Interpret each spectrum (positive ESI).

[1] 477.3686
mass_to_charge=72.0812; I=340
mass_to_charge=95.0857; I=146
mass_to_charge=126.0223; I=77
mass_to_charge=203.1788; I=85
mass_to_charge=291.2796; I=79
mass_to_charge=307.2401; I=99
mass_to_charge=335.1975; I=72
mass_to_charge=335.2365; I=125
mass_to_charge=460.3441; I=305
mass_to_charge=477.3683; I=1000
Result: Best ion formula, uncertain: C28H49N2O4+. Estimated probability 0.81. Retention time: 3.8 min.
Peak assignments: 72.0812 C4H10N+; 95.0857 C7H11+; 203.1788 C15H23+; 291.2796 C19H35N2+; 335.1975 C18H27N2O4+; 460.3441 C28H46NO4+ loss of NH3; 477.3683 precursor

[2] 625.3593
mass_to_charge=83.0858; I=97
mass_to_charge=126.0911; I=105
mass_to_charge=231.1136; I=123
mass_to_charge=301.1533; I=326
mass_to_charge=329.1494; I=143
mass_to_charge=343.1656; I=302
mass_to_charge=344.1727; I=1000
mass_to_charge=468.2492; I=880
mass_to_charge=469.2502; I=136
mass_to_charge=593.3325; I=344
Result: Ion C34H49N4O7+, likely [M+H]+ of C34H48N4O7; structure open. Estimated probability 0.98. Retention time: 3.9 min.
Peak assignments: 83.0858 C6H11+; 126.0911 C7H12NO+; 231.1136 C13H15N2O2+; 301.1533 C14H23NO6+•; 329.1494 C18H21N2O4+; 343.1656 C19H23N2O4+; 344.1727 C19H24N2O4+•; 468.2492 C26H34N3O5+; 593.3325 C33H45N4O6+ loss of CH4O

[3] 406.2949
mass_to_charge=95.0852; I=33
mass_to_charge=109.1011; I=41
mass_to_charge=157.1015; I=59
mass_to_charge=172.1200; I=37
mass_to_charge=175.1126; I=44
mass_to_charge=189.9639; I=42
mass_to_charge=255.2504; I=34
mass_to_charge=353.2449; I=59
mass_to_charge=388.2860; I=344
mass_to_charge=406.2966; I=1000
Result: Ion formula C24H40NO4+; adduct and structure open. Estimated probability 0.99. Retention time: 3.9 min.
Peak assignments: 95.0852 C7H11+; 109.1011 C8H13+; 157.1015 C12H13+; 175.1126 C12H15O+; 388.2860 C24H38NO3+ loss of H2O; 406.2966 precursor
Structure candidates for C24H39NO4 [M+H]+, most likely first: CC(CCC(=O)O)C1CCC2C3NC(=O)CC4CC(O)CCC4(C)C3CCC12C: 5%; CC(CCC(=O)O)C1CCC2C3CCC4CC(O)CCC4(C)C3CC(=O)NC12C: 4%; CC(CCC(=O)O)C1CCC2C3C(O)CC4CC(N)CCC4(C)C3CC(=O)C12C: 4%; not listed: 87%

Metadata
Source: Rattus norvegicus
MS platform: Q Exactive
Material: cecum
Method: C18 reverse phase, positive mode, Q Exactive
Extract: 50% MeOH
Setting: site MI
Dataset: CMI - SEED - Cecum Metabolomics
MassIVE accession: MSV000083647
